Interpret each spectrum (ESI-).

spec = Spectrum(title=1, precursorMz=580.3640, chargeState="1-", mz_values=[281.249,506.325,61.988,59.014,282.252,78.959,507.329], intensity_values=[1.000,0.357,0.168,0.146,0.117,0.071,0.071], ann=["C18H33O2-","C25H49NO7P-","","C2H3O2-","","O3P-",""])
Assignment: Ion formula C28H55NO9P-; adduct and structure open. Likely class: Glycerophospholipids. Collision energy 27.5.

spec = Spectrum(title=2, precursorMz=551.2705, chargeState="1-", mz_values=[507.281,59.014,465.270,61.988,508.284,101.025,447.260,71.014,161.025,85.030,73.029,111.009,113.025,466.273,83.014,448.262,99.009], intensity_values=[1.000,0.475,0.437,0.204,0.181,0.172,0.168,0.140,0.111,0.109,0.066,0.066,0.063,0.061,0.048,0.033,0.032], ann=["C24H43O11-","C2H3O2-","C22H41O10-","","","C4H5O3-","C22H39O9-","C3H3O2-","C9H5O3-","C4H5O2-","C3H5O2-","C5H3O3-","C5H5O3-","","C4H3O2-","",""])
Assignment: Ion formula C25H43O13-; adduct and structure open. Collision energy 27.5.

spec = Spectrum(title=3, precursorMz=567.2457, chargeState="1-", mz_values=[161.025,567.245,133.030,135.046,179.035,61.988,162.028,59.014], intensity_values=[1.000,0.839,0.273,0.113,0.092,0.058,0.054,0.041], ann=["C9H5O3-","precursor","C8H5O2-","C8H7O2-","C9H7O4-","","","C2H3O2-"])
Assignment: C28H39O12-; most likely C28H40O12 as [M-H]-. No structure assigned. Collision energy 27.5.

spec = Spectrum(title=4, precursorMz=547.3271, chargeState="1-", mz_values=[501.322,490.294,439.322,547.326,60.993,443.281,502.325,457.295,379.301,491.297,399.291,196.895,61.988,78.959,440.328,517.318,59.014,407.296], intensity_values=[1.000,0.700,0.349,0.317,0.253,0.236,0.193,0.170,0.169,0.149,0.134,0.110,0.109,0.085,0.081,0.073,0.068,0.067], ann=["C30H45O6-","C28H42O7-•","C29H43O3-","precursor","CHO3-","C27H39O5-","","","C27H39O-","","C26H39O3-","","","","","C30H45O7-","C2H3O2-","C28H39O2-"])
Assignment: Ion formula C31H47O8-; adduct and structure open. Collision energy 27.5.

spec = Spectrum(title=5, precursorMz=567.1729, chargeState="1-", mz_values=[161.025,133.030,549.161,61.988,567.171,135.045,179.035,177.020,281.067,59.014,550.164,71.014,221.046,193.051,327.124,177.056,162.028,178.027], intensity_values=[1.000,0.398,0.382,0.267,0.248,0.201,0.198,0.126,0.105,0.081,0.077,0.067,0.066,0.064,0.062,0.057,0.056,0.055], ann=["C9H5O3-","C8H5O2-","C26H29O13-","","precursor","C8H7O2-","C9H7O4-","C9H5O4-","C13H13O7-","C2H3O2-","","C3H3O2-","C11H9O5-","C10H9O4-","C19H19O5-","C10H9O3-","",""])
Assignment: Ion formula C26H31O14-; adduct and structure open. Collision energy 27.5.

spec = Spectrum(title=6, precursorMz=549.1613, chargeState="1-", mz_values=[161.025,133.030,165.056,153.056,147.045,59.014,61.988,123.045,135.045,189.056,505.266,179.035,71.014,162.028,119.050,72.993,101.025,463.255], intensity_values=[1.000,0.325,0.258,0.183,0.137,0.126,0.101,0.097,0.091,0.087,0.081,0.068,0.052,0.052,0.036,0.035,0.035,0.033], ann=["C9H5O3-","C8H5O2-","C9H9O3-","C8H9O3-","C9H7O2-","C2H3O2-","","C7H7O2-","C8H7O2-","C11H9O3-","","C9H7O4-","C3H3O2-","","","","",""])
Assignment: Ion formula probably C26H29O13-. Collision energy 27.5.

spec = Spectrum(title=7, precursorMz=547.1665, chargeState="1-", mz_values=[165.056,147.045,547.166,189.056,59.014,71.014,89.025,190.027,205.051,101.025,75.009,113.025,119.050,72.993,149.025,237.061,223.062,85.030], intensity_values=[1.000,0.445,0.380,0.258,0.229,0.191,0.144,0.142,0.142,0.129,0.118,0.112,0.108,0.102,0.098,0.095,0.089,0.086], ann=["C9H9O3-","C9H7O2-","precursor","C11H9O3-","C2H3O2-","C3H3O2-","C3H5O3-","C10H6O4-•","C11H9O4-","C4H5O3-","C2H3O3-","C5H5O3-","C8H7O-","C2HO3-","C8H5O3-","C8H13O8-","C11H11O5-","C4H5O2-"])
Assignment: Ion formula C23H31O15-; adduct and structure open. Collision energy 27.5.

spec = Spectrum(title=8, precursorMz=565.2660, chargeState="1-", mz_values=[565.265,175.040,160.017,61.988,59.014,485.239,485.326,71.014,134.038,193.051,101.025,132.022,89.025,404.213,113.025,85.030,176.043,161.022], intensity_values=[1.000,0.847,0.781,0.393,0.285,0.257,0.211,0.205,0.190,0.141,0.139,0.137,0.109,0.092,0.089,0.085,0.054,0.051], ann=["precursor","C10H7O3-","","","C2H3O2-","C24H37O10-","","C3H3O2-","C8H6O2-•","C10H9O4-","C4H5O3-","","C3H5O3-","","C5H5O3-","C4H5O2-","",""])
Assignment: Ion formula C29H41O11-; adduct and structure open. Collision energy 27.5.

spec = Spectrum(title=9, precursorMz=549.0883, chargeState="1-", mz_values=[300.028,505.099,271.025,301.035,255.030,506.102,151.004,243.030,272.029,178.999,227.036,463.089,302.039], intensity_values=[1.000,0.833,0.615,0.464,0.300,0.128,0.111,0.104,0.071,0.064,0.040,0.038,0.036], ann=["C15H8O7-•","C23H21O13-","","","","","","C13H7O5-","","","C13H7O4-","",""])
Assignment: C24H21O15-; most likely C24H22O15 as [M-H]-. No structure assigned. Likely class: Flavonoids. Collision energy 27.5.
Structure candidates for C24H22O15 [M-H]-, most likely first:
  Quercetin 3-O-malonylglucoside, O=C(O)CC(=O)OCC1OC(Oc2c(-c3ccc(O)c(O)c3)oc3cc(O)cc(O)c3c2=O)C(O)C(O)C1O 0.30
  O=C(O)CC(=O)OC1C(Oc2c(-c3ccc(O)c(O)c3)oc3cc(O)cc(O)c3c2=O)OC(CO)C(O)C1O 0.08
  O=C(O)CC(=O)OC1C(O)C(CO)OC(Oc2c(-c3ccc(O)c(O)c3)oc3cc(O)cc(O)c3c2=O)C1O 0.06
  other 0.56

spec = Spectrum(title=10, precursorMz=571.2893, chargeState="1-", mz_values=[571.289,255.233,152.996,78.959,241.012,96.970,315.049,256.237,391.226], intensity_values=[1.000,0.690,0.529,0.517,0.304,0.116,0.078,0.066,0.039], ann=["precursor","C16H31O2-","C3H6O5P-","O3P-","C6H10O8P-","H2O4P-","C9H16O10P-","","C19H36O6P-"])
Assignment: Fragments are those of a lysophosphatidylinositol. Mass fits LPI 16:0, C25H49O12P, as [M-H]-. The spectrum gives chain length, not branching or attachment site. Collision energy 27.5.

spec = Spectrum(title=11, precursorMz=581.1729, chargeState="1-", mz_values=[197.046,359.099,182.022,138.033,59.014,239.056,123.009,153.056,166.999,360.101,198.049,71.014,137.025,113.025,224.032,89.025,101.025,181.014], intensity_values=[1.000,0.716,0.346,0.315,0.200,0.178,0.161,0.152,0.081,0.076,0.060,0.045,0.040,0.034,0.034,0.033,0.032,0.031], ann=["C9H9O5-","C15H19O10-","C8H6O5-•","C7H6O3-•","C2H3O2-","C11H11O6-","","C8H9O3-","","","","C3H3O2-","C7H5O3-","","","","",""])
Assignment: C23H33O17-; most likely C21H30O15 as [M+CH3COO]-. No structure assigned. Collision energy 27.5.
Structure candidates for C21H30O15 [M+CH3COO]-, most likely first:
  COc1cc(C(=O)OCC2OC(OC3(CO)OC(CO)C(O)C3O)C(O)C(O)C2O)cc(OC)c1O 0.06
  COc1cc(C(=O)OCC2OC(O)C(O)C(O)C2O)cc(OC)c1OC1OC(CO)C(O)C(O)C1O (in silico) 0.04
  other 0.90

spec = Spectrum(title=12, precursorMz=549.2341, chargeState="1-", mz_values=[161.025,549.233,133.030,505.265,59.014,135.046,463.255,179.035,204.067,61.988,71.014,101.025,162.028,445.245,85.030,89.025,506.269], intensity_values=[1.000,0.731,0.319,0.228,0.178,0.121,0.114,0.103,0.078,0.077,0.077,0.066,0.057,0.044,0.042,0.039,0.036], ann=["C9H5O3-","precursor","C8H5O2-","","C2H3O2-","C8H7O2-","","C9H7O4-","","","C3H3O2-","C4H5O3-","","","C4H5O2-","",""])
Assignment: C28H37O11-; most likely C28H38O11 as [M-H]-. No structure assigned. Collision energy 27.5.
Structure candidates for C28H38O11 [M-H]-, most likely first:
  CC(C=CC1(O)C(C)CC(=O)CC1(C)C)OC1OC(COC(=O)C=Cc2ccc(O)c(O)c2)C(O)C(O)C1O 0.10
  other 0.90

spec = Spectrum(title=13, precursorMz=549.2342, chargeState="1-", mz_values=[161.025,549.233,133.030,135.045,162.028,59.014,179.035], intensity_values=[1.000,0.719,0.329,0.080,0.054,0.046,0.046], ann=["C9H5O3-","precursor","C8H5O2-","C8H7O2-","","C2H3O2-","C9H7O4-"])
Assignment: C28H37O11-; most likely C28H38O11 as [M-H]-. No structure assigned. Collision energy 27.5.
Structure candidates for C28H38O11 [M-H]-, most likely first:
  CC(C=CC1(O)C(C)CC(=O)CC1(C)C)OC1OC(COC(=O)C=Cc2ccc(O)c(O)c2)C(O)C(O)C1O 0.10
  other 0.90

spec = Spectrum(title=14, precursorMz=563.1465, chargeState="1-", mz_values=[133.015,72.993,145.015,89.025,221.030,115.004,59.014,75.009,60.993,117.020,87.009,71.014,105.020,277.073,337.094,173.010,209.082,99.009], intensity_values=[1.000,0.778,0.491,0.364,0.343,0.335,0.279,0.153,0.139,0.115,0.106,0.102,0.073,0.072,0.064,0.054,0.045,0.042], ann=["C4H5O5-","C2HO3-","C5H5O5-","C3H5O3-","C7H9O8-","C4H3O4-","C2H3O2-","C2H3O3-","CHO3-","C4H5O4-","C3H3O3-","C3H3O2-","C3H5O4-","C14H13O6-","C16H17O8-","C6H5O6-","C11H13O4-","C4H3O3-"])
Assignment: C19H31O19-; most likely C19H32O19 as [M-H]-. No structure assigned. Collision energy 27.5.

spec = Spectrum(title=15, precursorMz=575.2717, chargeState="1-", mz_values=[531.281,59.014,489.270,71.014,471.260,532.285,61.988,101.025,85.030,113.025,73.029,327.218,87.045,490.273,89.024,83.014,87.009,99.009], intensity_values=[1.000,0.508,0.378,0.224,0.205,0.191,0.171,0.153,0.119,0.083,0.077,0.065,0.056,0.055,0.054,0.043,0.034,0.034], ann=["C26H43O11-","C2H3O2-","C24H41O10-","C3H3O2-","C24H39O9-","","","C4H5O3-","C4H5O2-","C5H5O3-","C3H5O2-","C18H31O5-","C4H7O2-","","C3H5O3-","C4H3O2-","",""])
Assignment: Ion formula C27H43O13-; adduct and structure open. Collision energy 27.5.

spec = Spectrum(title=16, precursorMz=551.2705, chargeState="1-", mz_values=[507.281,59.014,447.260,61.988,465.270,71.014,161.025,101.025,85.030,508.284,111.009,162.028,285.206,73.030,448.263,113.024,133.030,89.025], intensity_values=[1.000,0.609,0.522,0.438,0.390,0.261,0.252,0.247,0.231,0.207,0.182,0.104,0.099,0.096,0.096,0.091,0.086,0.073], ann=["C24H43O11-","C2H3O2-","C22H39O9-","","C22H41O10-","C3H3O2-","C9H5O3-","C4H5O3-","C4H5O2-","","C5H3O3-","","","C3H5O2-","","C5H5O3-","C8H5O2-","C3H5O3-"])
Assignment: Ion formula C25H43O13-; adduct and structure open. Collision energy 27.5.

spec = Spectrum(title=17, precursorMz=547.2182, chargeState="1-", mz_values=[179.035,161.025,341.088,135.045,281.067,251.056,221.046,61.988,177.056,133.030,59.014,149.061,342.091,547.216,71.014,282.070,180.039,162.028], intensity_values=[1.000,0.904,0.842,0.788,0.775,0.487,0.452,0.313,0.308,0.247,0.148,0.147,0.094,0.080,0.079,0.068,0.059,0.058], ann=["C9H7O4-","C9H5O3-","C15H17O9-","C8H7O2-","C13H13O7-","C12H11O6-","C11H9O5-","","C10H9O3-","C8H5O2-","C2H3O2-","C9H9O2-","","precursor","C3H3O2-","","",""])
Assignment: Ion formula C28H35O11-; adduct and structure open. Collision energy 27.5.

spec = Spectrum(title=18, precursorMz=565.2665, chargeState="1-", mz_values=[565.266,175.040,160.017,134.038,193.051,132.022,176.044,59.014,133.030,161.021,71.014], intensity_values=[1.000,0.799,0.698,0.166,0.126,0.125,0.050,0.044,0.037,0.037,0.034], ann=["precursor","C10H7O3-","","C8H6O2-•","C10H9O4-","","","C2H3O2-","C8H5O2-","","C3H3O2-"])
Assignment: C29H41O11-; most likely C29H42O11 as [M-H]-. No structure assigned. Collision energy 27.5.

spec = Spectrum(title=19, precursorMz=559.2775, chargeState="1-", mz_values=[515.286,59.014,473.276,61.988,71.014,455.266,527.287,516.290,101.025,89.025,209.119,225.113,113.025,85.030,474.280,181.124,293.212,99.009], intensity_values=[1.000,0.709,0.450,0.374,0.275,0.229,0.181,0.175,0.152,0.146,0.126,0.122,0.090,0.077,0.074,0.073,0.066,0.064], ann=["C26H43O10-","C2H3O2-","C24H41O9-","","C3H3O2-","C24H39O8-","","","C4H5O3-","C3H5O3-","C12H17O3-","C12H17O4-","C5H5O3-","C4H5O2-","","C11H17O2-","C18H29O3-","C4H3O3-"])
Assignment: Ion formula C27H43O12-; adduct and structure open. Collision energy 27.5.

spec = Spectrum(title=20, precursorMz=547.1819, chargeState="1-", mz_values=[167.035,125.025,385.129,123.045,83.014,61.988,386.133,179.035,57.035,81.035,166.027,168.039,367.119,151.004,59.014,176.048], intensity_values=[1.000,0.816,0.738,0.391,0.128,0.108,0.105,0.076,0.064,0.060,0.052,0.051,0.047,0.046,0.043,0.033], ann=["C8H7O4-","C6H5O3-","C21H21O7-","C7H7O2-","C4H3O2-","","","C9H7O4-","C3H5O-","C5H5O-","","","C21H19O6-","","C2H3O2-",""])
Assignment: Ion formula C27H31O12-; adduct and structure open. Collision energy 27.5.

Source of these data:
Organism listed for the study: Ziziphus jujuba
Mass spectrometer: Q Exactive
Dataset: Reference metabolome of Ziziphus jujuba, several tissues, redundant spectra removed
